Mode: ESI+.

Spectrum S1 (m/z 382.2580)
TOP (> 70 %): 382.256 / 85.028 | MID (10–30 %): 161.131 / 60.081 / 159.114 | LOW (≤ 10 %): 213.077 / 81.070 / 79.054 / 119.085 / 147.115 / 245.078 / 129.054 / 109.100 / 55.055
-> acylcarnitine; CAR 14:3;O; C21H35NO5; [M+H]+.
Assigned peaks: 382.256: C21H36NO5+ precursor | 161.131: C12H17+ | 129.054: C6H9O3+ | 119.085: C9H11+ | 109.100: C8H13+ | 85.028: C4H5O2+ | 81.070: C6H9+ | 79.054: C6H7+ | 60.081: C3H10N+ | 55.055: C4H7+

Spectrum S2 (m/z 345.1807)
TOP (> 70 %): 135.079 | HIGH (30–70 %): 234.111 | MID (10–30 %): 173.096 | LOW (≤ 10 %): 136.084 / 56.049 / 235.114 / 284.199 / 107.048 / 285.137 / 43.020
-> The ion is C19H25N2O4+. (p = 0.97).
Assigned peaks: 234.111: C13H16NO3+ | 173.096: C12H13O+ | 135.079: C9H11O+
Ranked candidates for C19H21NO4 [M+NH4]+: CC(C)(c1ccc(O)cc1)c1ccc(OCC2CNC(=O)O2)cc1 (in silico), p=0.11 | other, p=0.89

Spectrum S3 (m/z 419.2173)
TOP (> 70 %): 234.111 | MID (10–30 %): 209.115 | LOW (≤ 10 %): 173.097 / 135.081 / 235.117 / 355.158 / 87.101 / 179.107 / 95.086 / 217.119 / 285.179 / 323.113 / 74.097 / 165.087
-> Likely formula C22H27NO6 ([M+NH4]+, ion C22H31N2O6+). Class: Benzene and substituted derivatives. (p = 0.94).
Assigned peaks: 234.111: C13H16NO3+
Ranked candidates for C22H27NO6 [M+NH4]+: CC(C)(c1ccc(OCC(O)CO)cc1)c1ccc(OCC2CNC(=O)O2)cc1 (in silico), p=0.19 | other, p=0.81

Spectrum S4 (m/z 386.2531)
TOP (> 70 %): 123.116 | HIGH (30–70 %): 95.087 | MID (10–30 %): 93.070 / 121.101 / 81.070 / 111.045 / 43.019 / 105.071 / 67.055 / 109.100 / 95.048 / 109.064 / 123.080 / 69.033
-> Likely formula C20H32O6 ([M+NH4]+, ion C20H36NO6+). (p = 0.94).
Assigned peaks: 123.116: C9H15+ | 123.080: C8H11O+ | 121.101: C9H13+ | 109.100: C8H13+ | 109.064: C7H9O+ | 95.048: C6H7O+ | 93.070: C7H9+ | 81.070: C6H9+ | 69.033: C4H5O+ | 43.019: C2H3O+

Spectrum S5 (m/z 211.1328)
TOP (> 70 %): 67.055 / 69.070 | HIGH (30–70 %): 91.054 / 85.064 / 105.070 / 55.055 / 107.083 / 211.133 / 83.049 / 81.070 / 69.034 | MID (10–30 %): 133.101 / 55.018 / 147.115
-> Likely formula C12H18O3 ([M+H]+, ion C12H19O3+). (p = 1.00).
Assigned peaks: 211.133: C12H19O3+ precursor | 133.101: C10H13+ (C2H6O3 lost) | 105.070: C8H9+ | 91.054: C7H7+ | 85.064: C5H9O+ | 83.049: C5H7O+ | 81.070: C6H9+ | 69.070: C5H9+ | 69.034: C4H5O+ | 67.055: C5H7+ | 55.055: C4H7+ | 55.018: C3H3O+
Ranked candidates for C12H18O3 [M+H]+: Jasmonic acid, CCC=CCC1C(=O)CCC1CC(=O)O, p=0.46 | CCC=C(C)CC1OC(=O)C(C)=C1OC, p=0.05 | other, p=0.49

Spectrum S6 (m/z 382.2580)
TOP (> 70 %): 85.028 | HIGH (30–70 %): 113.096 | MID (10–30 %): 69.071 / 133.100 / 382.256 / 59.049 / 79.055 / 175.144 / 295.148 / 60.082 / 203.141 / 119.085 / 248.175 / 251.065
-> CAR 14:3;O, C21H35NO5, [M+H]+; acylcarnitine by its class-specific fragments.
Assigned peaks: 382.256: C21H36NO5+ precursor | 119.085: C9H11+ | 113.096: C7H13O+ | 85.028: C4H5O2+ | 79.055: C6H7+ | 69.071: C5H9+ | 59.049: C3H7O+

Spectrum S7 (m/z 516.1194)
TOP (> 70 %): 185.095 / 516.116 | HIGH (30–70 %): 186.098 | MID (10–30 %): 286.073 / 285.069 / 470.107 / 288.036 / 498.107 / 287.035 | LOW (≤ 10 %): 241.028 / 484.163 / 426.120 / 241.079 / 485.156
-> Formula only (level 4): ion C20H16F2N9O6+; adduct uncertain.
Assigned peaks: 516.116: C20H16F2N9O6+ precursor | 498.107: C20H14F2N9O5+ (H2O lost) | 470.107: C19H15FN8O6+•

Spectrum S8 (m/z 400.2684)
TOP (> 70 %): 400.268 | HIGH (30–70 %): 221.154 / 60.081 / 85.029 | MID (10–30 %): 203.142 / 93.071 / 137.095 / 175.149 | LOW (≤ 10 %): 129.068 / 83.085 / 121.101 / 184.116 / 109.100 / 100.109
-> Lipid: CAR 14:2;O2 (C21H37NO6, [M+H]+).
Assigned peaks: 400.268: C21H38NO6+ precursor | 221.154: C14H21O2+ | 203.142: C14H19O+ | 137.095: C9H13O+ | 121.101: C9H13+ | 109.100: C8H13+ | 85.029: C4H5O2+ | 83.085: C6H11+ | 60.081: C3H10N+

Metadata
Source: Homo sapiens
Instrument: 6545 Q-TOF LC/MS
Title: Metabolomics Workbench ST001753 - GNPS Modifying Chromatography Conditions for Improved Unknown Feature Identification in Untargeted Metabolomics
Tags: GNPS
MassIVE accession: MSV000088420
